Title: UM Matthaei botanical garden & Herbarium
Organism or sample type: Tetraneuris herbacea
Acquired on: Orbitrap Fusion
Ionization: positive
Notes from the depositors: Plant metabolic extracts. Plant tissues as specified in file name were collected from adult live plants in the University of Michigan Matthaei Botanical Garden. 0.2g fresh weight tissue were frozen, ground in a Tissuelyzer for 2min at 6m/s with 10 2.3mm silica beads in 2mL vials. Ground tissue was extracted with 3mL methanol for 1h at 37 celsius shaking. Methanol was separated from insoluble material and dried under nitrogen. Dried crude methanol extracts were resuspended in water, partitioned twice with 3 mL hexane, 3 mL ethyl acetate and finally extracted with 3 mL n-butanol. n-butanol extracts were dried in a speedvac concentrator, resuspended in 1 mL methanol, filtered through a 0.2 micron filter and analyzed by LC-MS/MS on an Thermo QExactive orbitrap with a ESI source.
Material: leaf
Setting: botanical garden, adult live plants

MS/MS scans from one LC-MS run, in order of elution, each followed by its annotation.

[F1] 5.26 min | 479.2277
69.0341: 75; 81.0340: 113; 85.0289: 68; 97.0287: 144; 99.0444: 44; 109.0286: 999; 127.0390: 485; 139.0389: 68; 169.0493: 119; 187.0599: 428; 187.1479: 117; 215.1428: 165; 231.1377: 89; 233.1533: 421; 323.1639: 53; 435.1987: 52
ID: Ion formula C25H35O9+; adduct and structure open. Class: Prenol lipids. Confidence 0.98.
Assigned peaks: 69.0341: C4H5O+ | 81.0340: C5H5O+ | 85.0289: C4H5O2+ | 97.0287: C5H5O2+ | 99.0444: C5H7O2+ | 109.0286: C6H5O2+ | 127.0390: C6H7O3+ | 139.0389: C7H7O3+ | 169.0493: C8H9O4+ | 187.0599: C8H11O5+ | 187.1479: C14H19+ | 215.1428: C15H19O+ | 231.1377: C15H19O2+ | 233.1533: C15H21O2+

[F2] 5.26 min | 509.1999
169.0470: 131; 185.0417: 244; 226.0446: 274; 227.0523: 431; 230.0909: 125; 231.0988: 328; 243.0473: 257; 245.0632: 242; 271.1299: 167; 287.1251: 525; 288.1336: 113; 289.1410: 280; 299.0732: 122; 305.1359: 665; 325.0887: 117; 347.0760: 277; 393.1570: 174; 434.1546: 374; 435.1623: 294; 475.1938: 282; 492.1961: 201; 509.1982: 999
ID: C23H34NaO11+; most likely C23H34O11 as [M+Na]+. No structure assigned. Confidence 1.00.
Assigned peaks: 169.0470: C6H10NaO4+ | 185.0417: C6H10NaO5+ | 227.0523: C8H12NaO6+ | 230.0909: C12H15NaO3+• | 231.0988: C12H16NaO3+ | 243.0473: C8H12NaO7+ | 245.0632: C8H14NaO7+ | 271.1299: C15H20NaO3+ | 287.1251: C15H20NaO4+ | 288.1336: C15H21NaO4+• | 289.1410: C15H22NaO4+ | 299.0732: C11H16NaO8+ | 305.1359: C15H22NaO5+ | 325.0887: C13H18NaO8+ | 434.1546: C20H27NaO9+• | 435.1623: C20H28NaO9+ (C3H6O2 lost) | 492.1961: C23H33NaO10+• | 509.1982: C23H34NaO11+ precursor

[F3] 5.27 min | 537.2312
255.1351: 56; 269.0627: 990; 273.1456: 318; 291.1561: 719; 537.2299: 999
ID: C25H38NaO11+; most likely C25H38O11 as [M+Na]+. No structure assigned. Confidence 0.99.
Assigned peaks: 255.1351: C15H20NaO2+ | 269.0627: C10H14NaO7+ | 273.1456: C15H22NaO3+ | 291.1561: C15H24NaO4+ | 537.2299: C25H38NaO11+ precursor

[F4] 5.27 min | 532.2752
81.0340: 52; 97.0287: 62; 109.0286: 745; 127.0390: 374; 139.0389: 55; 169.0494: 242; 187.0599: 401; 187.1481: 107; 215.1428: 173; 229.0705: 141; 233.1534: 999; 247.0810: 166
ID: C25H42NO11+; most likely C25H38O11 as [M+NH4]+. No structure assigned. Confidence 0.99.
Assigned peaks: 81.0340: C5H5O+ | 97.0287: C5H5O2+ | 109.0286: C6H5O2+ | 127.0390: C6H7O3+ | 139.0389: C7H7O3+ | 169.0494: C8H9O4+ | 187.0599: C8H11O5+ | 187.1481: C14H19+ | 215.1428: C15H19O+ | 229.0705: C10H13O6+ | 233.1534: C15H21O2+ | 247.0810: C10H15O7+

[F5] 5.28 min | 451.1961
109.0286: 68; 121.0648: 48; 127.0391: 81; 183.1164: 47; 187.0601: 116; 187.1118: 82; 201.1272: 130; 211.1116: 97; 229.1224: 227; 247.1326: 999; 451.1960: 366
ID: Ion formula C23H31O9+; adduct and structure open. Confidence 0.98.
Assigned peaks: 109.0286: C6H5O2+ | 121.0648: C8H9O+ | 127.0391: C6H7O3+ | 183.1164: C14H15+ | 187.0601: C8H11O5+ | 187.1118: C13H15O+ | 201.1272: C14H17O+ | 211.1116: C15H15O+ | 229.1224: C15H17O2+ | 247.1326: C15H19O3+ | 451.1960: C23H31O9+ precursor

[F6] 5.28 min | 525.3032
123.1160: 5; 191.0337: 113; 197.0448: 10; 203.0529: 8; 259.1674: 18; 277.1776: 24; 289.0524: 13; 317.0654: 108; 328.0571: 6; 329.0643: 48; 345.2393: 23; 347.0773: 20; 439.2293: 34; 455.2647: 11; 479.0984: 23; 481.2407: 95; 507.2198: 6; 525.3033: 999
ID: C26H46NaO9+; most likely C26H46O9 as [M+Na]+. No structure assigned. Class: Prenol lipids. Confidence 0.92.
Assigned peaks: 123.1160: C9H15+ | 191.0337: C10H7O4+ | 197.0448: C9H9O5+ | 203.0529: C6H12NaO6+ | 259.1674: C15H24NaO2+ | 277.1776: C15H26NaO3+ | 289.0524: C9H14NaO9+ | 345.2393: C20H34NaO3+ | 439.2293: C21H36NaO8+ (C5H10O lost) | 455.2647: C24H39O8+ (C2H7NaO lost) | 481.2407: C23H38NaO9+ (C3H8 lost) | 525.3033: C26H46NaO9+ precursor

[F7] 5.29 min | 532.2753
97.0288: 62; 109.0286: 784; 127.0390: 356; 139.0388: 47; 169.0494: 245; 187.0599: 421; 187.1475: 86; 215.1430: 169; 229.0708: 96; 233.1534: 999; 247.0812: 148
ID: C25H42NO11+; most likely C25H38O11 as [M+NH4]+. No structure assigned. Confidence 0.99.
Assigned peaks: 97.0288: C5H5O2+ | 109.0286: C6H5O2+ | 127.0390: C6H7O3+ | 139.0388: C7H7O3+ | 169.0494: C8H9O4+ | 187.0599: C8H11O5+ | 187.1475: C14H19+ | 215.1430: C15H19O+ | 229.0708: C10H13O6+ | 233.1534: C15H21O2+ | 247.0812: C10H15O7+

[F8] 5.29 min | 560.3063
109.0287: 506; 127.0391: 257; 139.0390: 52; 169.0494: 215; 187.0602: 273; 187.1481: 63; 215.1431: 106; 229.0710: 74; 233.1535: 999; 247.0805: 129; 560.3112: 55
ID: C27H46NO11+; most likely C27H42O11 as [M+NH4]+. No structure assigned. Class: Prenol lipids. Confidence 0.99.
Assigned peaks: 109.0287: C6H5O2+ | 127.0391: C6H7O3+ | 139.0390: C7H7O3+ | 169.0494: C8H9O4+ | 187.0602: C8H11O5+ | 187.1481: C14H19+ | 215.1431: C15H19O+ | 229.0710: C10H13O6+ | 233.1535: C15H21O2+ | 247.0805: C10H15O7+ | 560.3112: C27H46NO11+ precursor

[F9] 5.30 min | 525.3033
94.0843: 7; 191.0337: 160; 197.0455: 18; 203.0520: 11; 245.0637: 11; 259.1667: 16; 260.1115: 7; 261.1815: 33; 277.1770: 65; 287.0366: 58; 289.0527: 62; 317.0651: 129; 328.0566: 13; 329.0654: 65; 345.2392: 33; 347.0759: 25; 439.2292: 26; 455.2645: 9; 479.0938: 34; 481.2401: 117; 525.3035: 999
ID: C26H46NaO9+; most likely C26H46O9 as [M+Na]+. No structure assigned. Class: Prenol lipids. Confidence 0.91.
Assigned peaks: 191.0337: C10H7O4+ | 197.0455: C9H9O5+ | 203.0520: C6H12NaO6+ | 245.0637: C8H14NaO7+ | 259.1667: C15H24NaO2+ | 261.1815: C15H26NaO2+ | 277.1770: C15H26NaO3+ | 287.0366: C9H12NaO9+ | 289.0527: C9H14NaO9+ | 345.2392: C20H34NaO3+ | 439.2292: C21H36NaO8+ (C5H10O lost) | 455.2645: C24H39O8+ (C2H7NaO lost) | 481.2401: C23H38NaO9+ (C3H8 lost) | 525.3035: C26H46NaO9+ precursor

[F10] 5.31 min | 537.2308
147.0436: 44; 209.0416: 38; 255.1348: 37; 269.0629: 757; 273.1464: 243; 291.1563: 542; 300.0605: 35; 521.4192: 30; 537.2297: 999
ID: C25H38NaO11+; most likely C25H38O11 as [M+Na]+. No structure assigned. Confidence 0.99.
Assigned peaks: 147.0436: C9H7O2+ | 209.0416: C8H10NaO5+ | 255.1348: C15H20NaO2+ | 269.0629: C10H14NaO7+ | 273.1464: C15H22NaO3+ | 291.1563: C15H24NaO4+ | 537.2297: C25H38NaO11+ precursor

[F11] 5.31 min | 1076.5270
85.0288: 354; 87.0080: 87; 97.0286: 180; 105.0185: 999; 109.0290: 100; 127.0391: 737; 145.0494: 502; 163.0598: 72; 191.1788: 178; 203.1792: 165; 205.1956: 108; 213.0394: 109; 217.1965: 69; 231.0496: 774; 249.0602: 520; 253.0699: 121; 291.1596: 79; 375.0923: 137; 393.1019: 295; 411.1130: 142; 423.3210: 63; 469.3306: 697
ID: C51H82NO23+; most likely C51H78O23 as [M+NH4]+. No structure assigned. Confidence 0.93.
Assigned peaks: 85.0288: C4H5O2+ | 87.0080: C3H3O3+ | 97.0286: C5H5O2+ | 105.0185: C3H5O4+ | 109.0290: C6H5O2+ | 127.0391: C6H7O3+ | 145.0494: C6H9O4+ | 163.0598: C6H11O5+ | 191.1788: C14H23+ | 203.1792: C15H23+ | 205.1956: C15H25+ | 213.0394: C9H9O6+ | 231.0496: C9H11O7+ | 249.0602: C9H13O8+ | 253.0699: C12H13O6+ | 291.1596: C17H23O4+ | 375.0923: C15H19O11+ | 393.1019: C15H21O12+ | 411.1130: C15H23O13+ | 469.3306: C30H45O4+

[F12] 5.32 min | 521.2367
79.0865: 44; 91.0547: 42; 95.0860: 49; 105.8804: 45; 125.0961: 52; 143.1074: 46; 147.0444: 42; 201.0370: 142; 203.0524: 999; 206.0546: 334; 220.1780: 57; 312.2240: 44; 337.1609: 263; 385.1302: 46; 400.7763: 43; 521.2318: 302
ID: C25H38NaO10+; most likely C25H38O10 as [M+Na]+. No structure assigned. Confidence 0.95.
Assigned peaks: 91.0547: C7H7+ | 95.0860: C7H11+ | 125.0961: C8H13O+ | 143.1074: C8H15O2+ | 147.0444: C9H7O2+ | 201.0370: C6H10NaO6+ | 203.0524: C6H12NaO6+ | 206.0546: C9H11NaO4+• | 337.1609: C16H26NaO6+ | 521.2318: C25H38NaO10+ precursor

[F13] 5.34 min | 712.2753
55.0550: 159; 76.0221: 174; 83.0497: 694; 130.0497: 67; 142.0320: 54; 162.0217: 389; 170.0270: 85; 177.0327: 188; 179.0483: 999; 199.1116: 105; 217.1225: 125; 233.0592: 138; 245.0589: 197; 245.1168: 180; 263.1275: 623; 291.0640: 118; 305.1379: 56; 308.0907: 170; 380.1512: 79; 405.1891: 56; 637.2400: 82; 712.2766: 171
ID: C32H46N3O13S+; most likely C32H45N3O13S as [M+H]+. No structure assigned. Class: Carboxylic acids and derivatives. Confidence 0.92.
Assigned peaks: 55.0550: C4H7+ | 76.0221: C2H6NS+ | 83.0497: C5H7O+ | 130.0497: C5H8NO3+ | 142.0320: C6H8NOS+ | 162.0217: C5H8NO3S+ | 170.0270: C7H8NO2S+ | 199.1116: C14H15O+ | 217.1225: C14H17O2+ | 245.1168: C15H17O3+ | 263.1275: C15H19O4+ | 305.1379: C17H21O5+ | 637.2400: C30H41N2O11S+ (C2H5NO2 lost) | 712.2766: C32H46N3O13S+ precursor

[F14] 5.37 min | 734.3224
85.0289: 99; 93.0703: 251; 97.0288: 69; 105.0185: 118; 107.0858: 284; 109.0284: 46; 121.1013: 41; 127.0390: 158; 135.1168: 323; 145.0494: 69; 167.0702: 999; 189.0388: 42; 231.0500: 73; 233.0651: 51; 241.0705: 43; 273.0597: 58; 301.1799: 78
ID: C33H52NO17+; most likely C33H48O17 as [M+NH4]+. No structure assigned. Confidence 0.97.
Assigned peaks: 85.0289: C4H5O2+ | 93.0703: C7H9+ | 97.0288: C5H5O2+ | 105.0185: C3H5O4+ | 107.0858: C8H11+ | 109.0284: C6H5O2+ | 121.1013: C9H13+ | 127.0390: C6H7O3+ | 135.1168: C10H15+ | 145.0494: C6H9O4+ | 167.0702: C9H11O3+ | 189.0388: C7H9O6+ | 231.0500: C9H11O7+ | 233.0651: C9H13O7+ | 241.0705: C11H13O6+ | 273.0597: C11H13O8+ | 301.1799: C19H25O3+

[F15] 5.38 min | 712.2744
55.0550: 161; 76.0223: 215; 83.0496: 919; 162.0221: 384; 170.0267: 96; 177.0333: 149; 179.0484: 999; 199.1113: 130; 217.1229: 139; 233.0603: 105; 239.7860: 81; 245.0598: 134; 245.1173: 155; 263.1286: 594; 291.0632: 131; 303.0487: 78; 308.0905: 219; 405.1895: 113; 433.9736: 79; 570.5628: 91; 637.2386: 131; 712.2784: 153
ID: C32H46N3O13S+; most likely C32H45N3O13S as [M+H]+. No structure assigned. Class: Carboxylic acids and derivatives. Confidence 0.90.
Assigned peaks: 55.0550: C4H7+ | 76.0223: C2H6NS+ | 83.0496: C5H7O+ | 162.0221: C5H8NO3S+ | 170.0267: C7H8NO2S+ | 199.1113: C14H15O+ | 217.1229: C14H17O2+ | 245.1173: C15H17O3+ | 263.1286: C15H19O4+ | 712.2784: C32H46N3O13S+ precursor

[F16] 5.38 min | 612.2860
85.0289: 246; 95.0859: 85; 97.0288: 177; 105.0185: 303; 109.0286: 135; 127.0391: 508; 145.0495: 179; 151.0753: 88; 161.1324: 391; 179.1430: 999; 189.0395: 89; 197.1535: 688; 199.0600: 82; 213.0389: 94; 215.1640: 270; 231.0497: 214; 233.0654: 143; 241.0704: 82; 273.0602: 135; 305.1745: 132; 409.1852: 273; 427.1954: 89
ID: C26H46NO15+; most likely C26H42O15 as [M+NH4]+. No structure assigned. Confidence 0.99.
Assigned peaks: 85.0289: C4H5O2+ | 95.0859: C7H11+ | 97.0288: C5H5O2+ | 105.0185: C3H5O4+ | 109.0286: C6H5O2+ | 127.0391: C6H7O3+ | 145.0495: C6H9O4+ | 151.0753: C9H11O2+ | 161.1324: C12H17+ | 179.1430: C12H19O+ | 189.0395: C7H9O6+ | 197.1535: C12H21O2+ | 199.0600: C9H11O5+ | 213.0389: C9H9O6+ | 215.1640: C12H23O3+ | 231.0497: C9H11O7+ | 233.0654: C9H13O7+ | 241.0704: C11H13O6+ | 273.0602: C11H13O8+ | 305.1745: C18H25O4+

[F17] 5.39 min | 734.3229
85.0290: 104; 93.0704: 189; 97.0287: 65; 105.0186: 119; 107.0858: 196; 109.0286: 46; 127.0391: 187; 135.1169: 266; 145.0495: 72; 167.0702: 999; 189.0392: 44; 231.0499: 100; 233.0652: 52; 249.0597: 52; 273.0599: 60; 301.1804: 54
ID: C33H52NO17+; most likely C33H48O17 as [M+NH4]+. No structure assigned. Confidence 0.97.
Assigned peaks: 85.0290: C4H5O2+ | 93.0704: C7H9+ | 97.0287: C5H5O2+ | 105.0186: C3H5O4+ | 107.0858: C8H11+ | 109.0286: C6H5O2+ | 127.0391: C6H7O3+ | 135.1169: C10H15+ | 145.0495: C6H9O4+ | 167.0702: C9H11O3+ | 189.0392: C7H9O6+ | 231.0499: C9H11O7+ | 233.0652: C9H13O7+ | 249.0597: C9H13O8+ | 273.0599: C11H13O8+ | 301.1804: C19H25O3+

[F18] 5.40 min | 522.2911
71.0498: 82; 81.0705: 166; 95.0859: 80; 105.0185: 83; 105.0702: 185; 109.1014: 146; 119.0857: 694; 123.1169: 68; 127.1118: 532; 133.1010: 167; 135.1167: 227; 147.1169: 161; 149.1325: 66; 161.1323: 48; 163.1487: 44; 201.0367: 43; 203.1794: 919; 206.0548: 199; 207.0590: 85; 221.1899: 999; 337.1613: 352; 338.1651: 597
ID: C24H44NO11+; most likely C24H40O11 as [M+NH4]+. No structure assigned. Confidence 0.91.
Assigned peaks: 71.0498: C4H7O+ | 81.0705: C6H9+ | 95.0859: C7H11+ | 105.0185: C3H5O4+ | 105.0702: C8H9+ | 109.1014: C8H13+ | 119.0857: C9H11+ | 123.1169: C9H15+ | 127.1118: C8H15O+ | 133.1010: C10H13+ | 135.1167: C10H15+ | 147.1169: C11H15+ | 149.1325: C11H17+ | 161.1323: C12H17+ | 163.1487: C12H19+ | 203.1794: C15H23+ | 221.1899: C15H25O+

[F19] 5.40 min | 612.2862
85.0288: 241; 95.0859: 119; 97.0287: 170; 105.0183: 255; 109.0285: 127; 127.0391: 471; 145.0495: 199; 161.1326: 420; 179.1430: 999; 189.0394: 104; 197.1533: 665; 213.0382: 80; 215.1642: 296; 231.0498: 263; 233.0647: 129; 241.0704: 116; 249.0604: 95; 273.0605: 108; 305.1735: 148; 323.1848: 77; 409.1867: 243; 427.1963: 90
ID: C26H46NO15+; most likely C26H42O15 as [M+NH4]+. No structure assigned. Confidence 0.99.
Assigned peaks: 85.0288: C4H5O2+ | 95.0859: C7H11+ | 97.0287: C5H5O2+ | 105.0183: C3H5O4+ | 109.0285: C6H5O2+ | 127.0391: C6H7O3+ | 145.0495: C6H9O4+ | 161.1326: C12H17+ | 179.1430: C12H19O+ | 189.0394: C7H9O6+ | 197.1533: C12H21O2+ | 215.1642: C12H23O3+ | 231.0498: C9H11O7+ | 233.0647: C9H13O7+ | 241.0704: C11H13O6+ | 249.0604: C9H13O8+ | 273.0605: C11H13O8+ | 305.1735: C18H25O4+ | 323.1848: C18H27O5+

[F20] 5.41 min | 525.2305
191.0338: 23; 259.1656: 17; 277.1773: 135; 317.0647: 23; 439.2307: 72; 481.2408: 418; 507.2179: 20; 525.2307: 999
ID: C24H38NaO11+; most likely C24H38O11 as [M+Na]+. No structure assigned. Confidence 0.90.
Assigned peaks: 191.0338: C10H7O4+ | 277.1773: C15H26NaO3+ | 439.2307: C21H36NaO8+ (C3H2O3 lost) | 481.2408: C23H38NaO9+ (CO2 lost) | 525.2307: C24H38NaO11+ precursor

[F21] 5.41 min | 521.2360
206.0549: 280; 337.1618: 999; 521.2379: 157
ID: C25H38NaO10+; most likely C25H38O10 as [M+Na]+. No structure assigned. Class: Prenol lipids. Confidence 0.98.
Assigned peaks: 206.0549: C9H11NaO4+• | 337.1618: C16H26NaO6+ | 521.2379: C25H38NaO10+ precursor

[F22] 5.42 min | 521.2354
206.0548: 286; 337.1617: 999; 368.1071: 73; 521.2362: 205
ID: C25H38NaO10+; most likely C25H38O10 as [M+Na]+. No structure assigned. Class: Prenol lipids. Confidence 0.98.
Assigned peaks: 206.0548: C9H11NaO4+• | 337.1617: C16H26NaO6+ | 521.2362: C25H38NaO10+ precursor

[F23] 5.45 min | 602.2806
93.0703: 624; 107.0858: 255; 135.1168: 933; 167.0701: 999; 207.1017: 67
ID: C28H44NO13+; most likely C28H40O13 as [M+NH4]+. No structure assigned. Class: Prenol lipids. Confidence 0.93.
Assigned peaks: 93.0703: C7H9+ | 107.0858: C8H11+ | 135.1168: C10H15+ | 167.0701: C9H11O3+ | 207.1017: C12H15O3+

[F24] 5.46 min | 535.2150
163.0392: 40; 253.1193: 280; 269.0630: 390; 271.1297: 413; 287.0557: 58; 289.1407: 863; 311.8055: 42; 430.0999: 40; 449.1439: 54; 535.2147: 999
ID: C25H36NaO11+; most likely C25H36O11 as [M+Na]+. No structure assigned. Class: Prenol lipids. Confidence 0.95.
Assigned peaks: 163.0392: C9H7O3+ | 253.1193: C15H18NaO2+ | 269.0630: C10H14NaO7+ | 271.1297: C15H20NaO3+ | 287.0557: C15H11O6+ | 289.1407: C15H22NaO4+ | 535.2147: C25H36NaO11+ precursor

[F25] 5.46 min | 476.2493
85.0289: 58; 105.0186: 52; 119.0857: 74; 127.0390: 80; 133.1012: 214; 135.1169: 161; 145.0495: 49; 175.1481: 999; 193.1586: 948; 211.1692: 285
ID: C22H38NO10+; most likely C22H34O10 as [M+NH4]+. No structure assigned. Confidence 0.93.
Assigned peaks: 85.0289: C4H5O2+ | 105.0186: C3H5O4+ | 119.0857: C9H11+ | 127.0390: C6H7O3+ | 133.1012: C10H13+ | 135.1169: C10H15+ | 145.0495: C6H9O4+ | 175.1481: C13H19+ | 193.1586: C13H21O+ | 211.1692: C13H23O2+
Possible structures for C22H34O10 [M+NH4]+ (probability): CC1=CC(=O)CC(C)(C)C1CCC(C)OC1OC(COC(=O)CC(=O)O)C(O)C(O)C1O, p=0.38 | CC(=O)CCC1=C(C)CC(OC2OC(COC(=O)CC(=O)O)C(O)C(O)C2O)CC1(C)C (in silico), p=0.04 | none of these, p=0.58
